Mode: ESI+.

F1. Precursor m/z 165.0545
+++ (over 20%)	91.0541 [C7H7+ (C2H2O3 lost)],95.0495 [C6H7O+ (C3H2O2 lost)],105.0446,119.0492 [C8H7O+ (CH2O2 lost)],123.0433 [C7H7O2+ (C2H2O lost)]
++ (5 to 20%)	77.0396 [C6H5+ (C3H4O3 lost)],96.0517,103.0541 [C8H7+ (CH2O3 lost)],110.0358,120.0550,149.0471
+ (up to 5%)	65.0394 [C5H5+],92.0604,94.0415,102.0443,109.0615,124.0493,137.0568,147.0423
-> Ion formula C9H9O3+; adduct and structure open. Retention time: 33 s.

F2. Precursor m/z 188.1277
+++ (over 20%)	124.1119 [C8H14N+ (CH2O2 + H2O lost)],142.1226 [C8H16NO+ (CH2O2 lost)]
++ (5 to 20%)	70.0661 [C4H8N+],71.0729,82.0661 [C5H8N+],84.0449 [C4H6NO+],84.0816 [C5H10N+],122.0962 [C8H12N+ (CH6O3 lost)],143.1240
+ (up to 5%)	125.1186
-> Likely formula C9H17NO3 ([M+H]+, ion C9H18NO3+). Class: Carboxylic acids and derivatives. Retention time: 35 s.
Possible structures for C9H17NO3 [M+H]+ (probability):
- CC(=O)C(C)NC(C(=O)O)C(C)C (in silico) 0.15
- CCC(=O)CNC(C(=O)O)C(C)C (in silico) 0.05
- not listed 0.80

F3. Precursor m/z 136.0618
+++ (over 20%)	92.0247 [C4H2N3+ (CH4N2 lost)],119.0355 [C5H3N4+ (NH3 lost)],136.0619 [C5H6N5+ (precursor)]
++ (5 to 20%)	94.0405 [C4H4N3+ (CH2N2 lost)],109.0513 [C4H5N4+ (HCN lost)],120.0375
-> Adenine, C5H5N5, [M+H]+, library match (level 2). SMILES Nc1nc[nH]c2ncnc1-2. Retention time: 41 s.

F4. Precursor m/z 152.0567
+++ (over 20%)	110.0352 [C4H4N3O+ (CH2N2 lost)],135.0302 [C5H3N4O+ (NH3 lost)],152.0569 [C5H6N5O+ (precursor)]
++ (5 to 20%)	107.0356,128.0452,134.0464 [C5H4N5+ (H2O lost)],136.0320
+ (up to 5%)	80.0253,82.0402
-> Putatively guanine (C5H5N5O, [M+H]+): Nc1nc(=O)c2[nH]cnc2[nH]1 No standard was run, so an isomer is possible. Retention time: 42 s.

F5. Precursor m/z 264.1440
+++ (over 20%)	131.0579,136.0619,182.1176 [C10H16NO2+ (CH6O4 lost)],200.1280 [C10H18NO3+ (CH2O2 + H2O lost)],228.1231 [C11H18NO4+ (2 H2O lost)]
++ (5 to 20%)	86.0972 [C5H12N+],87.0317,128.1070 [C7H14NO+],201.1315,246.1337 [C11H20NO5+ (H2O lost)]
+ (up to 5%)	98.0971 [C6H12N+],126.0547 [C6H8NO2+],144.0656 [C6H10NO3+],152.0564,190.0710,218.1389 [C10H20NO4+ (CH2O2 lost)]
-> Likely formula C11H21NO6 ([M+H]+, ion C11H22NO6+). Retention time: 44 s.
Possible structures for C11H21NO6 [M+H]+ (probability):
- CC(C)CC(NCC(=O)C(O)C(O)CO)C(=O)O 0.19
- CC(C)CC(NCC1(O)OCC(O)C1O)C(=O)O (in silico) 0.16
- not listed 0.65

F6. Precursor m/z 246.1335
+++ (over 20%)	87.0318,131.0577,182.1170 [C10H16NO2+ (CH2O2 + H2O lost)],200.1281 [C10H18NO3+ (CH2O2 lost)]
++ (5 to 20%)	70.0670,84.0810 [C5H10N+],85.0289 [C4H5O2+],86.0967 [C5H12N+],98.0964 [C6H12N+],108.0444 [C6H6NO+],110.0699,112.0518,126.0544 [C6H8NO2+],128.1070 [C7H14NO+],129.1026,140.0699 [C7H10NO2+],140.1065 [C8H14NO+],144.0656 [C6H10NO3+],166.1226 [C10H16NO+ (CH4O4 lost)],184.1335 [C10H18NO2+ (CH2O3 lost)],201.1313,228.1236 [C11H18NO4+ (H2O lost)]
+ (up to 5%)	88.0390 [C3H6NO2+],98.0603 [C5H8NO+],99.0456,114.0548 [C5H8NO2+],118.0864 [C5H12NO2+],190.0701 [C7H12NO5+ (C4H8 lost)]
-> Ion formula C11H20NO5+; adduct and structure open. Class: Carboxylic acids and derivatives. Retention time: 44 s.

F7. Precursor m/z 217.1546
+++ (over 20%)	70.0665,72.0820 [C4H10N+],116.0712 [C5H10NO2+]
++ (5 to 20%)	73.0857,84.0797 [C5H10N+],97.0283 [C5H5O2+],110.0724,117.0731,120.0816 [C8H10N+ (C2H11NO3 lost)],126.0907 [C7H12NO+ (C3H9NO2 lost)],142.1232 [C8H16NO+ (C2H5NO2 lost)],160.0800,172.1331 [C9H18NO2+ (CH3NO lost)]
+ (up to 5%)	116.1088,129.1044,137.0582
-> Likely formula C10H20N2O3 ([M+H]+, ion C10H21N2O3+). Retention time: 48 s.
Possible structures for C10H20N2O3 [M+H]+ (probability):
- Valylvaline, CC(C)C(N)C(=O)NC(C(=O)O)C(C)C 0.16
- not listed 0.84

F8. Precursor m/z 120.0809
+++ (over 20%)	77.0394 [C6H5+ (C2H5N lost)],91.0546 [C7H7+ (CH3N lost)],95.0493,103.0544 [C8H7+ (NH3 lost)],105.0449
++ (5 to 20%)	102.0462 [C8H6+•],104.0577,106.0472,118.0650,120.0806 [C8H10N+ (precursor)]
+ (up to 5%)	78.0435,92.0588,93.0681,96.0530
-> Ion formula C8H10N+; adduct and structure open. Retention time: 49 s.

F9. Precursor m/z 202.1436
+++ (over 20%)	156.1386 [C9H18NO+ (CH2O2 lost)]
++ (5 to 20%)	70.0664,86.0970 [C5H12N+],100.0761 [C5H10NO+],114.0915 [C6H12NO+ (C4H8O2 lost)],138.1280 [C9H16N+ (CH2O2 + H2O lost)],157.1417
+ (up to 5%)	82.0652,87.0679,96.0809 [C6H10N+],128.1439 [C8H18N+ (C2H2O3 lost)]
-> Likely formula C10H19NO3 ([M+H]+, ion C10H20NO3+). Retention time: 53 s.
Possible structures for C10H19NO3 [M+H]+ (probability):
- CC(=O)C(C)NC(CC(C)C)C(=O)O (in silico) 0.08
- CCC(C)C(NC(C)C(C)=O)C(=O)O (in silico) 0.07
- not listed 0.85

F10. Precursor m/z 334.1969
+++ (over 20%)	86.0971 [C5H12N+],139.0388 [C7H7O3+],142.1223 [C8H16NO+],171.0650 [C8H11O4+],187.1443 [C9H19N2O2+]
++ (5 to 20%)	74.0604 [C3H8NO+],84.0803 [C5H10N+],101.0707 [C4H9N2O+],110.0716 [C5H8N3+],111.0442 [C6H7O2+],129.1020,143.1182 [C7H15N2O+],148.0596 [C5H10NO4+],157.1335 [C8H17N2O+],188.1480,195.0852
+ (up to 5%)	120.0804 [C8H10N+],126.1276,130.0510,136.0753 [C8H10NO+],140.0427,167.0939,169.1337 [C9H17N2O+],172.0696,200.1292 [C10H18NO3+],215.1391 [C10H19N2O3+],231.0983
-> Likely formula C14H27N3O6 ([M+H]+, ion C14H28N3O6+). Retention time: 54 s.
Possible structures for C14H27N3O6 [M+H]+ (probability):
- Leu-Thr-Thr, CC(C)CC(N)C(=O)NC(C(=O)NC(C(=O)O)C(C)O)C(C)O 0.14
- Ile-Thr-Thr, CCC(C)C(N)C(=O)NC(C(=O)NC(C(=O)O)C(C)O)C(C)O 0.09
- not listed 0.77

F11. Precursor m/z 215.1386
+++ (over 20%)	70.0659 [C4H8N+],72.0816 [C4H10N+],116.0712 [C5H10NO2+ (C5H9NO lost)]
++ (5 to 20%)	82.0663,84.0808 [C5H10N+],84.9601,86.0605,86.0967 [C5H12N+],91.0575,110.0718,117.0716,126.0878,142.1240,172.1347
+ (up to 5%)	119.0506
-> Level 3: C10H18N2O3 | [M+H]+ | Valylproline or isomer | CC(C)C(N)C(=O)N1CCCC1C(=O)O. Retention time: 54 s.

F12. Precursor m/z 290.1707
+++ (over 20%)	86.0969 [C5H12N+],143.1178 [C7H15N2O+],173.1287 [C8H17N2O2+]
++ (5 to 20%)	84.0813 [C5H10N+],87.0997,102.0559 [C4H8NO2+],110.0709 [C5H8N3+],120.0656 [C4H10NO3+],128.1066 [C7H14NO+],129.1026,144.1220,159.0774 [C6H11N2O3+],187.1438 [C9H19N2O2+]
+ (up to 5%)	70.0651,74.0616,75.0565 [C2H7N2O+],142.1224
-> Likely formula C12H23N3O5 ([M+H]+, ion C12H24N3O5+). Retention time: 56 s.
Possible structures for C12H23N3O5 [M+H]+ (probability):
- Gly-Ile-Thr, CCC(C)C(NC(=O)CN)C(=O)NC(C(=O)O)C(C)O 0.23
- Gly-Leu-Thr, CC(C)CC(NC(=O)CN)C(=O)NC(C(=O)O)C(C)O 0.05
- not listed 0.72

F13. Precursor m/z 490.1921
+++ (over 20%)	166.0861 [C9H12NO2+],264.1223 [C14H18NO4+],292.1173 [C15H18NO5+],310.1280 [C15H20NO6+]
++ (5 to 20%)	85.0289 [C4H5O2+],120.0807 [C8H10N+],127.0408,129.1025,132.0805 [C9H10N+],145.0513,178.0870 [C10H12NO2+],244.0979 [C14H14NO3+],246.1125 [C14H16NO3+],293.1220,311.1310,472.1825 [C21H30NO11+ (H2O lost)]
+ (up to 5%)	110.0722,116.0710,143.0568,143.1165,161.0704,167.0897,198.0904 [C13H12NO+],201.1208,226.1195,244.1273,265.1262,312.1370
-> Likely formula C21H31NO12 ([M+H]+, ion C21H32NO12+). Retention time: 58 s.
Possible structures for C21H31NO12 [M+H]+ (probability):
- O=C(O)C(Cc1ccccc1)NCC1(O)OCC(O)C(OC2OC(CO)C(O)C(O)C2O)C1O 0.24
- O=C(O)C(Cc1ccccc1)NCC1(O)OC(CO)C(OC2OC(CO)C(O)C(O)C2O)C1O (in silico) 0.06
- not listed 0.70

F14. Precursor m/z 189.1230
+++ (over 20%)	86.0966 [C5H12N+],110.0714
++ (5 to 20%)	83.0606 [C4H7N2+],84.0813 [C5H10N+],87.0998,93.0449 [C5H5N2+ (C3H12O3 lost)],111.0745,120.0819,132.1017 [C6H14NO2+ (C2H3NO lost)],156.0777
+ (up to 5%)	82.0538,95.0586,103.0564,104.0575,126.0384,136.0856
-> Likely formula C8H16N2O3 ([M+H]+, ion C8H17N2O3+). Retention time: 61 s.

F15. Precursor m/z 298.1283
+++ (over 20%)	120.0810 [C8H10N+],131.0569,132.0807 [C9H10N+],144.0808 [C10H10N+],216.1015 [C13H14NO2+ (CH6O4 lost)],234.1123 [C13H16NO3+ (CH2O2 + H2O lost)],262.1072 [C14H16NO4+ (2 H2O lost)]
++ (5 to 20%)	87.0319,91.0548 [C7H7+],103.0546 [C8H7+],105.0698 [C8H9+],107.0492 [C7H7O+],130.0653 [C9H8N+],134.0965 [C9H12N+],156.0809 [C11H10N+],162.0917 [C10H12NO+],174.0911 [C11H12NO+],198.0914 [C13H12NO+],235.1155,263.1108,280.1181 [C14H18NO5+ (H2O lost)]
+ (up to 5%)	121.0836,129.0700,133.0841,145.0850,166.0859,170.0964 [C12H12N+],252.1232
-> Likely formula C14H19NO6 ([M+H]+, ion C14H20NO6+). Class: Carboxylic acids and derivatives. Retention time: 63 s.
Possible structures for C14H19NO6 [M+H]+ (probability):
- O=C(O)C(Cc1ccccc1)NCC1(O)OCC(O)C1O 0.28
- O=CC(NC(Cc1ccccc1)C(=O)O)C(O)C(O)CO (in silico) 0.05
- O=C(O)C(Cc1ccccc1)N=CC(O)C(O)C(O)CO (in silico) 0.03
- not listed 0.64

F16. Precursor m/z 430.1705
+++ (over 20%)	120.0806 [C8H10N+],234.1125 [C13H16NO3+],262.1076 [C14H16NO4+],280.1177 [C14H18NO5+]
++ (5 to 20%)	131.0564,132.0801 [C9H10N+],144.0809 [C10H10N+],162.0922 [C10H12NO+],166.0856 [C9H12NO2+],178.0860 [C10H12NO2+],198.0914 [C13H12NO+],216.1020 [C13H14NO2+],235.1158,242.1000,252.1221 [C13H18NO4+],263.1105,281.1227,298.1281 [C14H20NO6+]
+ (up to 5%)	85.0285,86.0968 [C5H12N+],115.0383 [C5H7O3+],129.1029,130.0659 [C9H8N+],133.0498,136.0760,156.0796 [C11H10N+],208.0953,244.0970
-> Likely formula C19H27NO10 ([M+H]+, ion C19H28NO10+). Retention time: 64 s.

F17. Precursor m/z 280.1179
+++ (over 20%)	87.0319,103.0546 [C8H7+],105.0698 [C8H9+],120.0807 [C8H10N+],130.0652 [C9H8N+],131.0573,132.0808 [C9H10N+],136.0615 [C4H10NO4+],144.0802 [C10H10N+],156.0813 [C11H10N+],216.1031 [C13H14NO2+ (CH2O2 + H2O lost)],234.1129 [C13H16NO3+ (CH2O2 lost)],262.1053
++ (5 to 20%)	72.0822,79.0560,84.0814 [C5H10N+],91.0547 [C7H7+],107.0489 [C7H7O+],110.0703,129.1029,133.0842,134.0957 [C9H12N+],162.0905 [C10H12NO+],165.0551 [C9H9O3+],170.0959 [C12H12N+],174.0903 [C11H12NO+],198.0909 [C13H12NO+ (CH6O4 lost)],235.1166
-> Ion formula C14H18NO5+; adduct and structure open. Possibly formed in the source. May be an in-source fragment of F15. Retention time: 64 s.

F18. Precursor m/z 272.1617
+++ (over 20%)	86.0976 [C5H12N+],110.0710 [C5H8N3+],116.0707 [C5H10NO2+],129.1014,173.0914 [C7H13N2O3+ (C5H9NO lost)]
++ (5 to 20%)	70.0668,72.0823,84.0813 [C5H10N+],112.0863 [C5H10N3+],120.0815 [C8H10N+],127.0877 [C6H11N2O+],136.0715 [C3H10N3O3+],156.0797 [C11H10N+],167.0927,169.1341 [C9H17N2O+],174.0941,175.1187,192.0750,195.0860,201.1213,204.0665
+ (up to 5%)	117.0748,122.0700,138.0636,166.0842,178.0623,181.0745,194.0827
-> Likely formula C12H21N3O4 ([M+H]+, ion C12H22N3O4+). Retention time: 72 s.
Possible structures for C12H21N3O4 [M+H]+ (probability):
- Val-Gly-Pro, CC(C)C(N)C(=O)NCC(=O)N1CCCC1C(=O)O 0.17
- Gly-Val-Pro, CC(C)C(NC(=O)CN)C(=O)N1CCCC1C(=O)O 0.07
- not listed 0.76

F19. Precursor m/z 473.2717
+++ (over 20%)	86.0973 [C5H12N+],130.0503 [C5H8NO3+],147.0767 [C5H11N2O3+],185.1645 [C10H21N2O+],187.0711 [C7H11N2O4+],204.0984 [C7H14N3O4+],213.1605 [C11H21N2O2+],261.1191 [C9H17N4O5+]
++ (5 to 20%)	72.0820,101.0704 [C4H9N2O+],115.0506 [C4H7N2O2+],129.1017,148.0781,170.0448 [C7H8NO4+],171.1129 [C8H15N2O2+],186.1681,228.1339 [C10H18N3O3+],243.1113,244.0919 [C9H14N3O5+],260.1230 [C10H18N3O5+],262.1221,270.1786 [C8H24N5O5+],374.2046 [C15H28N5O6+ (C5H9NO lost)]
+ (up to 5%)	84.0441 [C4H6NO+],102.0547 [C4H8NO2+],132.0781,205.1020,327.2032 [C15H27N4O4+]
-> Likely formula C20H36N6O7 ([M+H]+, ion C20H37N6O7+). Retention time: 73 s.
Possible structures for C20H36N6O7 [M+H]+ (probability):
- CC(C)CC(NC(=O)C(N)C(C)C)C(=O)NCC(=O)NCC(=O)NC(CCC(N)=O)C(=O)O (in silico) 0.11
- CCC(C)C(NC(=O)C(N)C(C)C)C(=O)NCC(=O)NCC(=O)NC(CCC(N)=O)C(=O)O (in silico) 0.04
- not listed 0.85

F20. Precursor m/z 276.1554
+++ (over 20%)	86.0968 [C5H12N+],110.0715 [C5H8N3+],117.0660 [C4H9N2O2+],132.1022 [C6H14NO2+],136.0759 [C8H10NO+],143.1183 [C7H15N2O+],189.1236 [C8H17N2O3+ (C3H5NO2 lost)]
++ (5 to 20%)	60.0458,84.0821,91.0529,116.0713 [C5H10NO2+],129.1013,133.1044,145.0603 [C5H9N2O3+]
+ (up to 5%)	70.0665,84.0443,87.1004,119.0479,120.0821,144.1186,157.1316,164.9822,171.1122,190.0613,236.0672,253.0937
-> Likely formula C11H21N3O5 ([M+H]+, ion C11H22N3O5+). Retention time: 78 s.
Possible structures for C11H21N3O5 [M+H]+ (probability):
- Ser-Gly-Ile, CCC(C)C(NC(=O)CNC(=O)C(N)CO)C(=O)O 0.11
- Ser-Gly-Leu, CC(C)CC(NC(=O)CNC(=O)C(N)CO)C(=O)O 0.08
- not listed 0.81

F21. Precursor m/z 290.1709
+++ (over 20%)	84.0811 [C5H10N+],86.0970 [C5H12N+],129.1033
++ (5 to 20%)	70.0664,72.0819 [C4H10N+],74.0609 [C3H8NO+],86.0610 [C4H8NO+],87.1008,91.0527,96.0445 [C5H6NO+],110.0714 [C5H8N3+],113.0717 [C5H9N2O+],131.0810 [C5H11N2O2+],132.1010 [C6H14NO2+],136.0760 [C8H10NO+],141.0659 [C6H9N2O2+],145.0975 [C6H13N2O2+],159.0766 [C6H11N2O3+],169.1355,173.1304,175.1079 [C7H15N2O3+],177.0871 [C6H13N2O4+],185.1031,185.1670,187.1490,189.1236 [C8H17N2O3+]
+ (up to 5%)	112.0799,139.0868 [C7H11N2O+]
-> Likely formula C12H23N3O5 ([M+H]+, ion C12H24N3O5+). Retention time: 78 s.
Possible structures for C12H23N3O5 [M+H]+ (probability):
- Gly-Thr-Leu, CC(C)CC(NC(=O)C(NC(=O)CN)C(C)O)C(=O)O 0.06
- Thr-Gly-Ile, CCC(C)C(NC(=O)CNC(=O)C(N)C(C)O)C(=O)O 0.05
- Thr-Gly-Leu, CC(C)CC(NC(=O)CNC(=O)C(N)C(C)O)C(=O)O 0.04
- Gly-Thr-Ile, CCC(C)C(NC(=O)C(NC(=O)CN)C(C)O)C(=O)O 0.03
- not listed 0.82

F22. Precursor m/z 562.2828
+++ (over 20%)	86.0971 [C5H12N+],130.0497 [C5H8NO3+],147.0764 [C5H11N2O3+],161.0921 [C6H13N2O3+],187.0711 [C7H11N2O4+],189.0866 [C7H13N2O4+],204.0980,261.1193 [C9H17N4O5+],284.1604,374.2022,562.2833 [C22H40N7O10+ (precursor)]
++ (5 to 20%)	115.0502 [C4H7N2O2+],148.0790,170.0452,171.0765 [C7H11N2O3+],173.1282 [C8H17N2O2+],190.0905,201.1233 [C9H17N2O3+],244.0918 [C9H14N3O5+],262.1207,280.1181,285.1197,302.1703,359.1934,375.2062,398.2023,416.2151 [C17H30N5O7+],461.2352 [C18H33N6O8+]
-> Likely formula C22H39N7O10 ([M+H]+, ion C22H40N7O10+). Retention time: 80 s.

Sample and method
Source given for the study: food metagenome
Mass spectrometer: maXis
Preparation in this study: Foods extracted in ethanol; C18 reversed-phase UHPLC on a Bruker maXis Impact, positive polarity LC-MS/MS.
Extract: ethanol
Method: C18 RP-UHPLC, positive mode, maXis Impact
Material: food
Dose: 1x dilution
Data set: FOOD Project - Plate 1
MassIVE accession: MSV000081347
